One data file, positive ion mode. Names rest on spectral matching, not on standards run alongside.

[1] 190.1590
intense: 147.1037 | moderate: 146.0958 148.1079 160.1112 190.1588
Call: Likely formula C13H19N ([M+H]+, ion C13H20N+). Retention time: 207 s.
Assigned peaks: 146.0958 C10H12N+; 147.1037 C10H13N+•; 160.1112 C11H14N+; 190.1588 precursor
Chance of each structure for C13H19N [M+H]+: 2-butyl-5,6,7,8-tetrahydroquinoline, CCCCc1ccc2c(n1)CCCC2 0.11; none of these 0.89

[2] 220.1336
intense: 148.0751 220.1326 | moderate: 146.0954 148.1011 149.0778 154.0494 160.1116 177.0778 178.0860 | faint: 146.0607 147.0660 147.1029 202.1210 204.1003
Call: Likely formula C13H17NO2 ([M+H]+, ion C13H18NO2+). Retention time: 100 s.
Assigned peaks: 146.0954 C10H12N+; 148.0751 C9H10NO+; 160.1116 C11H14N+; 177.0778 C10H11NO2+•; 178.0860 C10H12NO2+; 202.1210 C13H16NO+; 204.1003 C12H14NO2+; 220.1326 precursor

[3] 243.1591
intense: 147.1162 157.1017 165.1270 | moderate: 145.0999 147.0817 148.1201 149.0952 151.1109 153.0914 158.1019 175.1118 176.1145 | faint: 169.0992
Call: Likely formula C13H22O4 ([M+H]+, ion C13H23O4+). Retention time: 455 s.
Assigned peaks: 145.0999 C11H13+; 147.1162 C11H15+; 149.0952 C10H13O+; 151.1109 C10H15O+; 153.0914 C9H13O2+; 165.1270 C11H17O+; 175.1118 C12H15O+

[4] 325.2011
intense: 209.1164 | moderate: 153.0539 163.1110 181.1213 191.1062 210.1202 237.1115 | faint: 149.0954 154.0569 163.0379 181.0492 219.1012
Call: Likely formula C18H28O5 ([M+H]+, ion C18H29O5+). Retention time: 546 s.
Assigned peaks: 153.0539 C8H9O3+; 163.1110 C11H15O+; 181.1213 C11H17O2+; 191.1062 C12H15O2+; 209.1164 C12H17O3+; 237.1115 C13H17O4+

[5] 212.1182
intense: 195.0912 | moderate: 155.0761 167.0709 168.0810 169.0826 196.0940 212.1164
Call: Likely formula C13H13N3 ([M+H]+, ion C13H14N3+). Retention time: 186 s.
Assigned peaks: 168.0810 C12H10N+; 195.0912 C13H11N2+; 212.1164 precursor

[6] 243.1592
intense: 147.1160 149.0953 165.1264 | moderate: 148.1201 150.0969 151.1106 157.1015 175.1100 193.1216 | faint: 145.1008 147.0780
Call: Likely formula C13H22O4 ([M+H]+, ion C13H23O4+). Retention time: 426 s.
Assigned peaks: 147.1160 C11H15+; 149.0953 C10H13O+; 151.1106 C10H15O+; 157.1015 C12H13+; 165.1264 C11H17O+; 193.1216 C12H17O2+

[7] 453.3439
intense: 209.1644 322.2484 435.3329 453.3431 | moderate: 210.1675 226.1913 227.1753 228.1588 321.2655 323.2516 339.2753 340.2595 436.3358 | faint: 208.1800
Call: The ion is C24H45N4O4+. Class: Lactams. Retention time: 201 s.
Assigned peaks: 208.1800 C12H22N3+; 209.1644 C12H21N2O+; 226.1913 C12H24N3O+; 227.1753 C12H23N2O2+; 228.1588 C12H22NO3+; 322.2484 C18H32N3O2+; 339.2753 C18H35N4O2+; 435.3329 C24H43N4O3+; 453.3431 precursor

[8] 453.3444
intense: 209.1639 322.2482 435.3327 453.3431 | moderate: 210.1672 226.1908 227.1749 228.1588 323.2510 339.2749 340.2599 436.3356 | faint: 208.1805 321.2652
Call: The ion is C24H45N4O4+. Class: Lactams. Retention time: 200 s.
Assigned peaks: 208.1805 C12H22N3+; 209.1639 C12H21N2O+; 226.1908 C12H24N3O+; 227.1749 C12H23N2O2+; 228.1588 C12H22NO3+; 322.2482 C18H32N3O2+; 339.2749 C18H35N4O2+; 435.3327 C24H43N4O3+; 453.3431 precursor

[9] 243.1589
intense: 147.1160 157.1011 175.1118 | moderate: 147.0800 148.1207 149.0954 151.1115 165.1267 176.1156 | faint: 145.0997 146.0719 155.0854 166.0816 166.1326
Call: Likely formula C13H22O4 ([M+H]+, ion C13H23O4+). Retention time: 454 s.
Assigned peaks: 147.0800 C10H11O+; 147.1160 C11H15+; 149.0954 C10H13O+; 151.1115 C10H15O+; 157.1011 C12H13+; 165.1267 C11H17O+; 175.1118 C12H15O+

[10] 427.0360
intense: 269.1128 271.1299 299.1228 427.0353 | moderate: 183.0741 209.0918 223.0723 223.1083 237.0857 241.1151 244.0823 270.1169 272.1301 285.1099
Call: Unknown. Retention time: 102 s.

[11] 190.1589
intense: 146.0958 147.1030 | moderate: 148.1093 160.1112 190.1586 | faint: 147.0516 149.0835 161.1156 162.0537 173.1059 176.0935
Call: Likely formula C13H19N ([M+H]+, ion C13H20N+). Retention time: 215 s.
Assigned peaks: 146.0958 C10H12N+; 147.1030 C10H13N+•; 160.1112 C11H14N+; 190.1586 precursor
Chance of each structure for C13H19N [M+H]+: 2-butyl-5,6,7,8-tetrahydroquinoline, CCCCc1ccc2c(n1)CCCC2 0.11; none of these 0.89

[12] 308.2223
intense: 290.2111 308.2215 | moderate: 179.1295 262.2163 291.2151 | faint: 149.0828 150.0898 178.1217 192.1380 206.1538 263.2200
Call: Likely formula C18H29NO3 ([M+H]+, ion C18H30NO3+). Retention time: 309 s.
Assigned peaks: 178.1217 C11H16NO+; 179.1295 C11H17NO+•; 192.1380 C12H18NO+; 262.2163 C17H28NO+; 290.2111 C18H28NO2+; 308.2215 precursor
Chance of each structure for C18H29NO3 [M+H]+: 1-hydroxy-12-(5-hydroxy-6-methylpyridin-2-yl)dodecan-6-one, Cc1nc(CCCCCCC(=O)CCCCCO)ccc1O 0.06; 12-(4-hydroxyanilino)dodecanoic acid, O=C(O)CCCCCCCCCCCNc1ccc(O)cc1 0.04; O=C(O)CC1(CN2CC3(CCCCC3)CC2=O)CCCCC1 0.03; none of these 0.87

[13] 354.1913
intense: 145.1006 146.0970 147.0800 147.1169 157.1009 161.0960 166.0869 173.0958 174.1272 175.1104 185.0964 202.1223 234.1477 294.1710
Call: Likely formula C18H27NO6 ([M+H]+, ion C18H28NO6+). Class: Carboxylic acids and derivatives. Retention time: 269 s.
Assigned peaks: 145.1006 C11H13+; 147.0800 C10H11O+; 147.1169 C11H15+; 157.1009 C12H13+; 161.0960 C11H13O+; 173.0958 C12H13O+; 174.1272 C12H16N+; 175.1104 C12H15O+; 185.0964 C13H13O+; 202.1223 C13H16NO+; 234.1477 C14H20NO2+

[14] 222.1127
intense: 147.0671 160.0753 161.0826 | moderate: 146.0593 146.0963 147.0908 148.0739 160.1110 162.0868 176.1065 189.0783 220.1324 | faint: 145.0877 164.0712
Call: Likely formula C12H15NO3 ([M+H]+, ion C12H16NO3+). Retention time: 111 s.
Assigned peaks: 146.0593 C9H8NO+; 146.0963 C10H12N+; 147.0671 C9H9NO+•; 160.0753 C10H10NO+; 160.1110 C11H14N+; 161.0826 C10H11NO+•; 176.1065 C11H14NO+

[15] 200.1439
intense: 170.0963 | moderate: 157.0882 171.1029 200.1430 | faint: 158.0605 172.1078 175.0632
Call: Likely formula C14H17N ([M+H]+, ion C14H18N+). Class: Quinolines and derivatives. Retention time: 253 s.
Assigned peaks: 170.0963 C12H12N+; 171.1029 C12H13N+•; 200.1430 precursor

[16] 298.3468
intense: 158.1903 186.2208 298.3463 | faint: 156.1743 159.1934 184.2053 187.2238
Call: The ion is C20H44N+. Class: Organonitrogen compounds. Retention time: 552 s.
Assigned peaks: 156.1743 C10H22N+; 158.1903 C10H24N+; 184.2053 C12H26N+; 186.2208 C12H28N+; 298.3463 precursor

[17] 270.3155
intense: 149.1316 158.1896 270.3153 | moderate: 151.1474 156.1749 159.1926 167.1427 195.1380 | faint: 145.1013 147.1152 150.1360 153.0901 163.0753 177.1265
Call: The ion is C18H40N+. Class: Organonitrogen compounds. Retention time: 520 s.
Assigned peaks: 156.1749 C10H22N+; 158.1896 C10H24N+; 270.3153 precursor

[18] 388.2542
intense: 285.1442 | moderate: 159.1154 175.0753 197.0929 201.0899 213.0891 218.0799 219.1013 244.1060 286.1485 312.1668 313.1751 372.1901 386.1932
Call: No annotation. Retention time: 167 s.

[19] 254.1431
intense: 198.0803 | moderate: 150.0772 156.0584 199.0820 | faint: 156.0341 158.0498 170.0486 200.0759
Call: Irgarol, C11H19N5S, [M+H]+, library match (level 2). SMILES CSc1nc(NC2CC2)nc(NC(C)(C)C)n1. Class: Organoheterocyclic compounds / Triazines. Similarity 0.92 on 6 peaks. Retention time: 403 s.
Assigned peaks: 150.0772 C6H8N5+; 156.0584 C6H10N3S+; 170.0486 C5H8N5S+; 198.0803 C7H12N5S+ from *Nc1nc(NC2CC2)nc(SC)n1

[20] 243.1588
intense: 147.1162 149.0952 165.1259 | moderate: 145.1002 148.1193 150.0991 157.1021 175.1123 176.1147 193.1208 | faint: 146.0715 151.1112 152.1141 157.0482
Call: Likely formula C13H22O4 ([M+H]+, ion C13H23O4+). Retention time: 425 s.
Assigned peaks: 145.1002 C11H13+; 147.1162 C11H15+; 149.0952 C10H13O+; 165.1259 C11H17O+; 193.1208 C12H17O2+

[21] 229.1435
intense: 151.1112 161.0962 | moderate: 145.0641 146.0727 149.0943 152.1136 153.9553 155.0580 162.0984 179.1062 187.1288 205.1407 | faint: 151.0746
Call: Likely formula C12H20O4 ([M+H]+, ion C12H21O4+). Retention time: 398 s.
Assigned peaks: 145.0641 C10H9O+; 151.1112 C10H15O+; 161.0962 C11H13O+; 179.1062 C11H15O2+

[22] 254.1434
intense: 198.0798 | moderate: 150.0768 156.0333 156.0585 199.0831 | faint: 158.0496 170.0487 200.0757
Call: Level 2: Irgarol | C11H19N5S | [M+H]+ | CSc1nc(NC2CC2)nc(NC(C)(C)C)n1. (Organoheterocyclic compounds / Triazines). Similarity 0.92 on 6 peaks. Retention time: 404 s.
Assigned peaks: 150.0768 C6H8N5+; 156.0585 C6H10N3S+; 170.0487 C5H8N5S+; 198.0798 C7H12N5S+ from *Nc1nc(NC2CC2)nc(SC)n1

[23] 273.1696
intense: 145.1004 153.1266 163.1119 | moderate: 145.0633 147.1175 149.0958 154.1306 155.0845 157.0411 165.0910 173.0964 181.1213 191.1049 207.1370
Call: Likely formula C14H24O5 ([M+H]+, ion C14H25O5+). Retention time: 469 s.
Assigned peaks: 145.1004 C11H13+; 149.0958 C10H13O+; 153.1266 C10H17O+; 155.0845 C12H11+; 163.1119 C11H15O+; 173.0964 C12H13O+; 181.1213 C11H17O2+; 207.1370 C13H19O2+

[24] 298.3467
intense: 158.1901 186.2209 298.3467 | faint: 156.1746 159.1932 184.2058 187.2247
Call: The ion is C20H44N+. Class: Organonitrogen compounds. Retention time: 554 s.
Assigned peaks: 156.1746 C10H22N+; 158.1901 C10H24N+; 184.2058 C12H26N+; 186.2209 C12H28N+; 298.3467 precursor

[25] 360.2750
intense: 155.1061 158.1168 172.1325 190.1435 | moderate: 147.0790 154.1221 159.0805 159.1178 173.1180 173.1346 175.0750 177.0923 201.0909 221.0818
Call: Likely formula C19H37NO5 ([M+H]+, ion C19H38NO5+). Retention time: 326 s.
Assigned peaks: 147.0790 C10H11O+; 154.1221 C9H16NO+; 155.1061 C9H15O2+; 158.1168 C8H16NO2+; 159.0805 C11H11O+; 172.1325 C9H18NO2+; 175.0750 C11H11O2+; 190.1435 C9H20NO3+

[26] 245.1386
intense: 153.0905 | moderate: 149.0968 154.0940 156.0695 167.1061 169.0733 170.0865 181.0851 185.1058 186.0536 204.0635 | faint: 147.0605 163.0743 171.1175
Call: Likely formula C12H20O5 ([M+H]+, ion C12H21O5+). Retention time: 360 s.
Assigned peaks: 153.0905 C9H13O2+; 163.0743 C10H11O2+; 167.1061 C10H15O2+; 181.0851 C10H13O3+

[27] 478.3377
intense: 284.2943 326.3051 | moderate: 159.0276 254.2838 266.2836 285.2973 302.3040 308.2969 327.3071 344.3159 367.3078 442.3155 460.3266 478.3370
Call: Likely formula C24H47NO8 ([M+H]+, ion C24H48NO8+). Retention time: 503 s.
Assigned peaks: 159.0276 C6H7O5+; 254.2838 C17H36N+; 266.2836 C18H36N+; 284.2943 C18H38NO+; 302.3040 C18H40NO2+; 326.3051 C20H40NO2+; 344.3159 C20H42NO3+; 442.3155 C24H44NO6+; 460.3266 C24H46NO7+; 478.3370 precursor

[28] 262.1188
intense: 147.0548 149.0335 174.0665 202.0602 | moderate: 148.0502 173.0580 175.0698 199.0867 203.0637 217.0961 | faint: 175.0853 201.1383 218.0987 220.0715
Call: C13H15N3O3, seen as [M+H]+. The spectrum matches Imazapyr, C1(C)(C(C)C)N=C(c2ncccc2C(=O)O)NC1=O (MSI level 2). Retention time: 189 s.
Assigned peaks: 147.0548 C8H7N2O+; 148.0502 C7H6N3O+; 149.0335 C7H5N2O2+; 174.0665 C9H8N3O+; 175.0853 C10H11N2O+; 199.0867 C12H11N2O+; 202.0602 C10H8N3O2+; 217.0961 C12H13N2O2+; 220.0715 C10H10N3O3+

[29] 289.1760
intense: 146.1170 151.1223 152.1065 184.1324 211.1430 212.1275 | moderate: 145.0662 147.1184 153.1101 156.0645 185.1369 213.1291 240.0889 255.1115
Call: Likely formula C13H24N2O5 ([M+H]+, ion C13H25N2O5+). Class: Carboxylic acids and derivatives. Retention time: 196 s.
Assigned peaks: 146.1170 C7H16NO2+; 151.1223 C9H15N2+; 152.1065 C9H14NO+; 156.0645 C7H10NO3+; 184.1324 C10H18NO2+; 211.1430 C11H19N2O2+; 212.1275 C11H18NO3+

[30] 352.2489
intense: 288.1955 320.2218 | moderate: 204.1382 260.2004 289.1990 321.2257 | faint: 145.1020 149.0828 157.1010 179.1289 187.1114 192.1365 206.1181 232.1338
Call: Likely formula C20H33NO4 ([M+H]+, ion C20H34NO4+). Retention time: 393 s.
Assigned peaks: 204.1382 C13H18NO+; 260.2004 C17H26NO+; 288.1955 C18H26NO2+; 320.2218 C19H30NO3+
Chance of each structure for C20H33NO4 [M+H]+: CCCCCCCCCC1C(C(=O)OC)=C(C)NC(C)=C1C(=O)OC (in silico) 0.05; C=C1CCCC2(C)CC3OC(=O)C(CN(C)CC(OC)OC)C3CC12 0.04; CCCCCC(=O)C=CC1CCC(=O)N1CCCCCCC(=O)OC 0.03; none of these 0.88

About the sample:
Source: Synechococcus sp.
Instrument: maXis
Study design: Interlaboratory ring trial of non-targeted LC-MS/MS of dissolved organic matter (DOM) from seawater and a cyanobacterial (algal) extract. Samples were mixed in predefined proportions and spiked with standards, then analysed in many laboratories to test comparability of data.
Extract: PPL solid phase extract in 50% methanol
Method: positive mode, MS2, maXis
Material: seawater DOM plus 45 ug algae extract (high algae proportion)
Project: DOM LCMS Interlab Ring Trial - Lab 10
Tags: Interlab DOM LCMS ring trial
Accession: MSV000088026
